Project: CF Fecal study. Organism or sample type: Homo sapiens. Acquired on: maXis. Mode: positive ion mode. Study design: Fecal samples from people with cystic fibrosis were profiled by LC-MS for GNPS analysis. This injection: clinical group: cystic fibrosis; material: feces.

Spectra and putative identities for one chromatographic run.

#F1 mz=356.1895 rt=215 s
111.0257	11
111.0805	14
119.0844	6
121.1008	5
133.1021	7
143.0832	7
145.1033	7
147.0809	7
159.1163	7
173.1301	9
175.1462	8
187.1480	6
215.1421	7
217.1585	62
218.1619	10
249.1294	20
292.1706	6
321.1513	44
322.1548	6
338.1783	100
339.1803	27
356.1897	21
Composition C18H30NO4S+; not identified further. (p = 0.93).
Peak formulas, by exact mass: 356.1897 = C18H30NO4S+ precursor | 338.1783 = C18H28NO3S+ (H2O lost) | 321.1513 = C18H25O3S+ (H2O + NH3 lost) | 249.1294 = C15H21OS+ | 217.1585 = C15H21O+ | 215.1421 = C15H19O+ | 187.1480 = C14H19+ | 159.1163 = C12H15+ | 147.0809 = C10H11O+ | 121.1008 = C9H13+ | 119.0844 = C9H11+ | 111.0805 = C7H11O+ | 111.0257 = C6H7S+

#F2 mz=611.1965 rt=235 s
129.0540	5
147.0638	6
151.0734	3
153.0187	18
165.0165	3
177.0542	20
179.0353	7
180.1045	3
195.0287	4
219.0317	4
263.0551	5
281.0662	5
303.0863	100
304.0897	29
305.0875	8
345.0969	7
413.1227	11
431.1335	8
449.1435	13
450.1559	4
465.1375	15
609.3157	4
Neohesperidin, COc1ccc(C2CC(=O)c3c(O)cc(OC4OC(CO)C(O)C(O)C4OC4OC(C)C(O)C(O)C4O)cc3O2)cc1O or a close isomer (C28H34O15, [M+H]+). (p = 0.95).
Chance of each structure for C28H34O15 [M+H]+: 0.30 Hesperidin, COc1ccc(C2CC(=O)c3c(O)cc(OC4OC(COC5OC(C)C(O)C(O)C5O)C(O)C(O)C4O)cc3O2)cc1O | 0.15 Neohesperidin, COc1ccc(C2CC(=O)c3c(O)cc(OC4OC(CO)C(O)C(O)C4OC4OC(C)C(O)C(O)C4O)cc3O2)cc1O | 0.55 not listed
Peak formulas, by exact mass: 465.1375 = C22H25O11+ | 449.1435 = C22H25O10+ | 431.1335 = C22H23O9+ | 413.1227 = C22H21O8+ | 345.0969 = C18H17O7+ | 305.0875 = C12H17O9+ | 303.0863 = C16H15O6+ | 281.0662 = C13H13O7+ | 263.0551 = C13H11O6+ | 195.0287 = C9H7O5+ | 177.0542 = C10H9O3+ | 153.0187 = C7H5O4+ | 129.0540 = C6H9O3+

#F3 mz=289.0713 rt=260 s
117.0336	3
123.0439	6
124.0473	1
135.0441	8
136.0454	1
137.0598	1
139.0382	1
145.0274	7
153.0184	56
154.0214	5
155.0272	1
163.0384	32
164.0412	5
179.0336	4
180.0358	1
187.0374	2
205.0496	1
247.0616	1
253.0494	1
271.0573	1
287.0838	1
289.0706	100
[M+H]+ of Eriodictyol (C15H12O6); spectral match. O=C1CC(c2ccc(O)c(O)c2)Oc2cc(O)cc(O)c21 Alternative with the same formula: 3-(3,4-Dihydroxyphenyl)-1-(2,4,6-trihydroxyphenyl)prop-2-en-1-one (O=C(C=Cc1ccc(O)c(O)c1)c1c(O)cc(O)cc1O).
Peak formulas, by exact mass: 289.0706 = C15H13O6+ precursor | 205.0496 = C11H9O4+ (C4H4O2 lost) | 179.0336 = C9H7O4+ | 163.0384 = C9H7O3+ | 153.0184 = C7H5O4+ | 145.0274 = C9H5O2+ | 139.0382 = C7H7O3+ | 135.0441 = C8H7O2+ | 123.0439 = C7H7O2+ | 117.0336 = C8H5O+

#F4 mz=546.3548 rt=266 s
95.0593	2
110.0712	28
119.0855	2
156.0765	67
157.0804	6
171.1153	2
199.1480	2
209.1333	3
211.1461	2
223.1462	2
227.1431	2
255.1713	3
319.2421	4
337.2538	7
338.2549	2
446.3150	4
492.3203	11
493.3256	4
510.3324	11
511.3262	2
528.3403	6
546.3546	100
Level 2: His-CA | C30H47N3O6 | [M+H]+ | CC(CCC(=O)NC(Cc1c[nH]cn1)C(=O)O)C1CCC2C3C(O)CC4CC(O)CCC4(C)C3CC(O)C12C Stereochemistry is not determined.
Peak formulas, by exact mass: 546.3546 = C30H48N3O6+ precursor | 528.3403 = C30H46N3O5+ (H2O lost) | 510.3324 = C30H44N3O4+ (2 H2O lost) | 492.3203 = C30H42N3O3+ (3 H2O lost) | 446.3150 = C29H40N3O+ | 337.2538 = C24H33O+ | 319.2421 = C24H31+ | 255.1713 = C13H23N2O3+ | 227.1431 = C16H19O+ | 209.1333 = C16H17+ | 199.1480 = C15H19+ | 156.0765 = C6H10N3O2+ (*NC(Cc1c[nH]cn1)C(=O)O) | 119.0855 = C9H11+ | 110.0712 = C5H8N3+ histidine immonium | 95.0593 = C5H7N2+

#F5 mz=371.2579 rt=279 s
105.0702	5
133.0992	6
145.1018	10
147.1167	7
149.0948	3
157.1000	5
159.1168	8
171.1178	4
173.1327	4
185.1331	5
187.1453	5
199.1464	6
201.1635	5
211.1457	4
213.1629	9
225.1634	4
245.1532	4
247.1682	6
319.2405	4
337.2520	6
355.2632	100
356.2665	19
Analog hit: cholic acid | CC(CCC(=O)O)C1CCC2C3C(O)CC4CC(O)CCC4(C)C3CC(O)C12C | [M+H-2H2O]+ | delta -2.0157 | -H2. Ion formula C24H35O3+. The scaffold is a hypothesis.
Peak formulas, by exact mass: 247.1682 = C16H23O2+ | 245.1532 = C16H21O2+ | 225.1634 = C17H21+ | 213.1629 = C16H21+ | 201.1635 = C15H21+ | 185.1331 = C14H17+ | 173.1327 = C13H17+ | 159.1168 = C12H15+ | 157.1000 = C12H13+ | 147.1167 = C11H15+ | 145.1018 = C11H13+ | 105.0702 = C8H9+

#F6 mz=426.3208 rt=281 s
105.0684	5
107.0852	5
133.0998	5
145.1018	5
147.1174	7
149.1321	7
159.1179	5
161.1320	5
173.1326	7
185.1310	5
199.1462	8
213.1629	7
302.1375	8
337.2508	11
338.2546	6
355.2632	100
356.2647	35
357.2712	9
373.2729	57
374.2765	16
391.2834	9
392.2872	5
cholic acid, CC(CCC(=O)O)C1CCC2C3C(O)CC4CC(O)CCC4(C)C3CC(O)C12C or a close isomer (C24H40O5, [M+NH4]+). (p = 0.97).
Chance of each structure for C24H40O5 [M+NH4]+: 0.44 cholic acid, CC(CCC(=O)O)C1CCC2C3C(O)CC4CC(O)CCC4(C)C3CC(O)C12C | 0.10 Muricholic acid, CC(CCC(=O)O)C1CCC2C3C(O)C(O)C4CC(O)CCC4(C)C3CCC12C | 0.07 CC(CCC(=O)O)C1C(O)CC2C3C(O)CC4CCCCC4(C)C3CC(O)C21C | 0.05 CC(CCC(=O)O)C1CC(O)C2C3CCC4CC(O)CCC4(C)C3C(O)CC12C | 0.04 1,3,12-Trihydroxycholan-24-oic acid, CC(CCC(=O)O)C1CCC2C3CCC4CC(O)CC(O)C4(C)C3CC(O)C12C | 0.30 not listed
Peak formulas, by exact mass: 391.2834 = C24H39O4+ (H2O + NH3 lost) | 373.2729 = C24H37O3+ (2 H2O + NH3 lost) | 355.2632 = C24H35O2+ (H9NO3 lost) | 337.2508 = C24H33O+ (H11NO4 lost) | 213.1629 = C16H21+ | 173.1326 = C13H17+ | 161.1320 = C12H17+ | 149.1321 = C11H17+ | 147.1174 = C11H15+ | 145.1018 = C11H13+ | 107.0852 = C8H11+

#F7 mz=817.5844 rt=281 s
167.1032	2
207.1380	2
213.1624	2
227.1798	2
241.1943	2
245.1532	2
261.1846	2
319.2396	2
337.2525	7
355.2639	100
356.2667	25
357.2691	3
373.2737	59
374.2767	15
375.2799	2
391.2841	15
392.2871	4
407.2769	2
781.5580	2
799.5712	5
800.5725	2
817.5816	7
Composition C48H81O10+; not identified further. Class: Steroids and steroid derivatives. (p = 1.00).
Peak formulas, by exact mass: 817.5816 = C48H81O10+ precursor | 799.5712 = C48H79O9+ (H2O lost) | 391.2841 = C24H39O4+ | 373.2737 = C24H37O3+ | 355.2639 = C24H35O2+ | 337.2525 = C24H33O+

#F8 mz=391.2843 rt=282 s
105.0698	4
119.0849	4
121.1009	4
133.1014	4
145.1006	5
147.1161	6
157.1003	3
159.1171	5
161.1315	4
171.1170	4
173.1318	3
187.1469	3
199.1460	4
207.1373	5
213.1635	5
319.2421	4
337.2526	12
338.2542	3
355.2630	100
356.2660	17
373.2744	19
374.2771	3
Composition C24H39O4+; not identified further. (p = 1.00).
Peak formulas, by exact mass: 373.2744 = C24H37O3+ (H2O lost) | 355.2630 = C24H35O2+ (2 H2O lost) | 337.2526 = C24H33O+ (3 H2O lost) | 213.1635 = C16H21+ | 207.1373 = C13H19O2+ | 161.1315 = C12H17+ | 159.1171 = C12H15+ | 147.1161 = C11H15+ | 145.1006 = C11H13+ | 133.1014 = C10H13+

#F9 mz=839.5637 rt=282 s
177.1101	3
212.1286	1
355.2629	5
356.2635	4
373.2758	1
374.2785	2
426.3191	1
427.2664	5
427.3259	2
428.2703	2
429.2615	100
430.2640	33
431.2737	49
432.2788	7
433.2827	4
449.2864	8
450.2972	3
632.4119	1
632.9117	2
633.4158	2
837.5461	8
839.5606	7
Composition C48H80NaO10+; not identified further. Class: Steroids and steroid derivatives. (p = 0.97).
Chance of each structure for C24H40O5 [2M+Na]+: 0.30 cholic acid, CC(CCC(=O)O)C1CCC2C3C(O)CC4CC(O)CCC4(C)C3CC(O)C12C | 0.11 avicholic acid, CC(CCC(=O)O)C1C(O)CC2C3C(O)CC4CC(O)CCC4(C)C3CCC21C | 0.08 1beta,3alpha,7alpha-Trihydroxy-5beta-cholan-24-oic Acid, CC(CCC(=O)O)C1CCC2C3C(O)CC4CC(O)CC(O)C4(C)C3CCC12C | 0.08 CC(CCC(=O)O)C1CCC2C3C(O)CC4CC(O)CCC4(C)C3C(O)CC12C | 0.08 6a,12a-Dihydroxylithocholic acid, CC(CCC(=O)O)C1CCC2C3CC(O)C4CC(O)CCC4(C)C3CC(O)C12C | 0.35 not listed
Peak formulas, by exact mass: 839.5606 = C48H80NaO10+ precursor | 449.2864 = C24H42NaO6+ | 431.2737 = C33H35+ | 355.2629 = C24H35O2+

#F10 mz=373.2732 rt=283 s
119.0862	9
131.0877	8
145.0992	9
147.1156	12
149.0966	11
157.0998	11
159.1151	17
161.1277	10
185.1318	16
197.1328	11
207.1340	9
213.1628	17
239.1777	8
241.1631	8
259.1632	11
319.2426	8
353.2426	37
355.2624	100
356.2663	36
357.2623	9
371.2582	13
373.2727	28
Composition C24H37O3+; not identified further. (p = 0.99).
Peak formulas, by exact mass: 373.2727 = C24H37O3+ precursor | 355.2624 = C24H35O2+ (H2O lost) | 319.2426 = C24H31+ (3 H2O lost) | 239.1777 = C18H23+ | 213.1628 = C16H21+ | 197.1328 = C15H17+ | 185.1318 = C14H17+ | 149.0966 = C10H13O+ | 119.0862 = C9H11+

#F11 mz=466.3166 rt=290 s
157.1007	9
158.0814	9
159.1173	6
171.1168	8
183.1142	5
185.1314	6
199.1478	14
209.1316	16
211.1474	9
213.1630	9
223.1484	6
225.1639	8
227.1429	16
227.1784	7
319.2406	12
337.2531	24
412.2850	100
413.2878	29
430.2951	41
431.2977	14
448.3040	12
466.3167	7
C26H43NO6, seen as [M+H]+. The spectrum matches glycocholic acid, CC(CCC(=O)NCC(=O)O)C1CCC2C3C(O)CC4CC(O)CCC4(C)C3CC(O)C12C (MSI level 2).
Peak formulas, by exact mass: 466.3167 = C26H44NO6+ precursor | 448.3040 = C26H42NO5+ (H2O lost) | 430.2951 = C26H40NO4+ (2 H2O lost) | 412.2850 = C26H38NO3+ (3 H2O lost) | 337.2531 = C24H33O+ | 319.2406 = C24H31+ | 227.1784 = C17H23+ | 227.1429 = C16H19O+ | 225.1639 = C17H21+ | 223.1484 = C17H19+ | 213.1630 = C16H21+ | 211.1474 = C16H19+ | 209.1316 = C16H17+ | 199.1478 = C15H19+ | 185.1314 = C14H17+ | 171.1168 = C13H15+ | 159.1173 = C12H15+ | 158.0814 = C7H12NO3+ (*C(C)CCC(=O)NCC(=O)O) | 157.1007 = C12H13+

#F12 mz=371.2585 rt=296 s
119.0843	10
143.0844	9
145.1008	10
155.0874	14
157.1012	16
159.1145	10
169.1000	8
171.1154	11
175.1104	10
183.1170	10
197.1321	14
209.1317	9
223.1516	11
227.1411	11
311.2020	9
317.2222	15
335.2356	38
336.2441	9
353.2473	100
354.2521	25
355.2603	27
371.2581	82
Composition C24H35O3+; not identified further. (p = 1.00).
Peak formulas, by exact mass: 371.2581 = C24H35O3+ precursor | 353.2473 = C24H33O2+ (H2O lost) | 335.2356 = C24H31O+ (2 H2O lost) | 209.1317 = C16H17+ | 197.1321 = C15H17+ | 183.1170 = C14H15+ | 169.1000 = C13H13+ | 157.1012 = C12H13+ | 145.1008 = C11H13+ | 143.0844 = C11H11+

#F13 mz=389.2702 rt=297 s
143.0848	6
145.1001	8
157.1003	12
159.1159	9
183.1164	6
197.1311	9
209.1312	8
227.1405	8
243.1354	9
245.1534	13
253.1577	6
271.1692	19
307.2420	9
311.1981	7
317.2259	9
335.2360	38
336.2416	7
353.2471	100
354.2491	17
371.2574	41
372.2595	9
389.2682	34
Composition C24H37O4+; not identified further. Class: Steroids and steroid derivatives. (p = 1.00).
Peak formulas, by exact mass: 389.2682 = C24H37O4+ precursor | 371.2574 = C24H35O3+ (H2O lost) | 353.2471 = C24H33O2+ (2 H2O lost) | 335.2360 = C24H31O+ (3 H2O lost) | 317.2259 = C24H29+ (H8O4 lost) | 307.2420 = C23H31+ (CH6O4 lost) | 271.1692 = C18H23O2+ | 245.1534 = C16H21O2+ | 209.1312 = C16H17+ | 197.1311 = C15H17+ | 183.1164 = C14H15+ | 159.1159 = C12H15+ | 157.1003 = C12H13+ | 145.1001 = C11H13+ | 143.0848 = C11H11+

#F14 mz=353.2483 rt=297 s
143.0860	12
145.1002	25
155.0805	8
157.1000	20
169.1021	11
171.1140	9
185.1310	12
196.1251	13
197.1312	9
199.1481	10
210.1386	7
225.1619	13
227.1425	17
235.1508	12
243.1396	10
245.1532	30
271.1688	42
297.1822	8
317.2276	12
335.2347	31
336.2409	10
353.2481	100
Composition C24H33O2+; not identified further. May be an in-source fragment. (p = 1.00).
Peak formulas, by exact mass: 353.2481 = C24H33O2+ precursor | 335.2347 = C24H31O+ (H2O lost) | 317.2276 = C24H29+ (2 H2O lost) | 271.1688 = C18H23O2+ (C6H10 lost) | 245.1532 = C16H21O2+ | 227.1425 = C16H19O+ | 199.1481 = C15H19+ | 197.1312 = C15H17+ | 196.1251 = C15H16+• | 157.1000 = C12H13+ | 145.1002 = C11H13+ | 143.0860 = C11H11+

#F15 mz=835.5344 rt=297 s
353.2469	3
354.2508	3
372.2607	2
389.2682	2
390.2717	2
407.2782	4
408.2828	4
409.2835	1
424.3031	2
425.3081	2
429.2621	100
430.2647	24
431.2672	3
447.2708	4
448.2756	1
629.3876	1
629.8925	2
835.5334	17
Composition C48H76NaO10+; not identified further. (p = 0.97)

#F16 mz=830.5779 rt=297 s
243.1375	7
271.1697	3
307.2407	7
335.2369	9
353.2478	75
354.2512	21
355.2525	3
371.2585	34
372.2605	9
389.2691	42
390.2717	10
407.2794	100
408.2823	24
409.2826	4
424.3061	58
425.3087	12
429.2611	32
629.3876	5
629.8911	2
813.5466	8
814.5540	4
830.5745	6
Composition C48H80NO10+; not identified further. This ion alone may not settle the call. (p = 0.92).
Peak formulas, by exact mass: 830.5745 = C48H80NO10+ precursor | 813.5466 = C48H77O10+ (NH3 lost) | 429.2611 = C26H37O5+ | 424.3061 = C24H42NO5+ | 407.2794 = C24H39O5+ | 389.2691 = C24H37O4+ | 371.2585 = C24H35O3+ | 353.2478 = C24H33O2+ | 335.2369 = C24H31O+ | 307.2407 = C23H31+ | 243.1375 = C16H19O2+

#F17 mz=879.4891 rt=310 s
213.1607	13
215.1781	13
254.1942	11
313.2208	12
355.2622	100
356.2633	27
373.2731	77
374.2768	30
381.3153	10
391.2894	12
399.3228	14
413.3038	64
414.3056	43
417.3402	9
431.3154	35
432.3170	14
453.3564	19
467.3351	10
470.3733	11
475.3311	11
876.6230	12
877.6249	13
Unassigned.

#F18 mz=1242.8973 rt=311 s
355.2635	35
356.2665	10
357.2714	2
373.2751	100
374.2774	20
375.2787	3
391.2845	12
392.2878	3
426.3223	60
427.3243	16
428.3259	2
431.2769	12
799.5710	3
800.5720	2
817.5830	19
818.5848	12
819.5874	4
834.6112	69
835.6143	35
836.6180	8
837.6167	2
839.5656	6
Unassigned.

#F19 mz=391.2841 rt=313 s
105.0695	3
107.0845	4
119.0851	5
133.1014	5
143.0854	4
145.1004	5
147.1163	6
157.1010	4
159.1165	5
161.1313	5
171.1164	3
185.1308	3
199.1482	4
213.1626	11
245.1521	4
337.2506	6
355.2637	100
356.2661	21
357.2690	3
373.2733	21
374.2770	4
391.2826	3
Composition C24H39O4+; not identified further. (p = 1.00).
Peak formulas, by exact mass: 391.2826 = C24H39O4+ precursor | 373.2733 = C24H37O3+ (H2O lost) | 355.2637 = C24H35O2+ (2 H2O lost) | 337.2506 = C24H33O+ (3 H2O lost) | 245.1521 = C16H21O2+ | 213.1626 = C16H21+ | 199.1482 = C15H19+ | 161.1313 = C12H17+ | 159.1165 = C12H15+ | 147.1163 = C11H15+ | 145.1004 = C11H13+ | 133.1014 = C10H13+ | 119.0851 = C9H11+

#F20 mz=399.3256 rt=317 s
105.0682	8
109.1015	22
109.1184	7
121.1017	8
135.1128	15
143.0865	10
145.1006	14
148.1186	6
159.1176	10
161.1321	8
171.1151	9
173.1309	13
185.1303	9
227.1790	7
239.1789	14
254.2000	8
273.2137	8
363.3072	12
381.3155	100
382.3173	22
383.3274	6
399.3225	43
Composition C27H43O2+; not identified further. (p = 0.99).
Chance of each structure: 0.27 Calcitriol, C=C1C(=CC=C2CCCC3(C)C2CCC3C(C)CCCC(C)(C)O)CC(O)CC1O as [M+H-H2O]+ | 0.12 Secalciferol, C=C1CCC(O)CC1=CC=C1CCCC2(C)C1CCC2C(C)CCC(O)C(C)(C)O as [M+H-H2O]+ | 0.10 CC(C)=CCCC(C)C1CCC2C3=CC=C4CC(O)CC(O)C4(C)C3CCC21C as [M+H]+ | 0.07 C=C1C(=CC=C2C=CCC3(C)C2CCC3C(C)CCCC(C)(C)O)CCCC1O as [M+H]+ | 0.04 CC(C)=CCCC(C)C1CCC2C3CC=C4CC(O)CCC4(C)C3CC(=O)C12C as [M+H]+ | 0.40 not listed
Peak formulas, by exact mass: 399.3225 = C27H43O2+ precursor | 381.3155 = C27H41O+ (H2O lost) | 239.1789 = C18H23+ | 227.1790 = C17H23+ | 161.1321 = C12H17+ | 159.1176 = C12H15+ | 145.1006 = C11H13+ | 121.1017 = C9H13+ | 109.1015 = C8H13+

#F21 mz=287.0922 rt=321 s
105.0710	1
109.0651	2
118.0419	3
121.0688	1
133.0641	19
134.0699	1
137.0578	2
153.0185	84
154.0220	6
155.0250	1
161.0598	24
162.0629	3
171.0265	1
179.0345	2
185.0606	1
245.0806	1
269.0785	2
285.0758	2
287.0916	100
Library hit: isosakuranetin; C16H14O5; [M+H]+; COc1ccc(C2CC(=O)c3c(O)cc(O)cc3O2)cc1. No standard was run, so an isomer is possible.
Peak formulas, by exact mass: 287.0916 = C16H15O5+ precursor | 179.0345 = C9H7O4+ (*C1CC(=O)c2c(O)cc(O)cc2O1) | 161.0598 = C10H9O2+ | 153.0185 = C7H5O4+ | 133.0641 = C9H9O+ | 109.0651 = C7H9O+ (*c1ccc(OC)cc1)

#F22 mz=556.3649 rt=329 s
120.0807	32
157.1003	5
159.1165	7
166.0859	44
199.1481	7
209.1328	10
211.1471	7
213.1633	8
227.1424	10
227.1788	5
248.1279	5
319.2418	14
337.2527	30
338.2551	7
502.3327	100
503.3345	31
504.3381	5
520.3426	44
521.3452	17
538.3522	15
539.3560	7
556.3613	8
[M+H]+ of Phe-CA (C33H49NO6); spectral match. CC(CCC(=O)NC(Cc1ccccc1)C(=O)O)C1CCC2C3C(O)CC4CC(O)CCC4(C)C3CC(O)C12C.
Peak formulas, by exact mass: 556.3613 = C33H50NO6+ precursor | 520.3426 = C33H46NO4+ (2 H2O lost) | 502.3327 = C33H44NO3+ (3 H2O lost) | 337.2527 = C24H33O+ | 319.2418 = C24H31+ | 248.1279 = C14H18NO3+ (*C(C)CCC(=O)NC(Cc1ccccc1)C(=O)O) | 227.1788 = C17H23+ | 227.1424 = C16H19O+ | 213.1633 = C16H21+ | 211.1471 = C16H19+ | 209.1328 = C16H17+ | 199.1481 = C15H19+ | 166.0859 = C9H12NO2+ (*NC(Cc1ccccc1)C(=O)O) | 159.1165 = C12H15+ | 157.1003 = C12H13+ | 120.0807 = C8H10N+ phenylalanine immonium

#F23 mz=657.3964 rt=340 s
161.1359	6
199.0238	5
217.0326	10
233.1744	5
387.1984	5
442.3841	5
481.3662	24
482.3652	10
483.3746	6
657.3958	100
Likely formula C36H58O9 ([M+Na]+, ion C36H58NaO9+). (p = 0.93).
Peak formulas, by exact mass: 657.3958 = C36H58NaO9+ precursor | 387.1984 = C17H32NaO8+ | 233.1744 = C12H25O4+ | 217.0326 = C6H10NaO7+ | 199.0238 = C8H7O6+

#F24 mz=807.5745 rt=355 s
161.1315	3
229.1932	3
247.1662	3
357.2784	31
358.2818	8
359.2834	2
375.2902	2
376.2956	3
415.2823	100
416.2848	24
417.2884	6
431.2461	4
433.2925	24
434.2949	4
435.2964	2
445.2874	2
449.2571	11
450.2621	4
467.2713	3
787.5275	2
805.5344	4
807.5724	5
Composition C48H80NaO8+; not identified further. Class: Steroids and steroid derivatives. (p = 1.00).
Peak formulas, by exact mass: 807.5724 = C48H80NaO8+ precursor | 357.2784 = C24H37O2+

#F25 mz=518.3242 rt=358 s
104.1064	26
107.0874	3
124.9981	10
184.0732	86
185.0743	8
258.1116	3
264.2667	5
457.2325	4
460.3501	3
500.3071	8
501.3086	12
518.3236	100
lysophosphatidylcholine; LPC 18:3; C26H48NO7P; [M+H]+. The chain is known only by its carbons and double bonds.
Peak formulas, by exact mass: 518.3236 = C26H49NO7P+ precursor | 264.2667 = C18H34N+ | 184.0732 = C5H15NO4P+ | 104.1064 = C5H14NO+
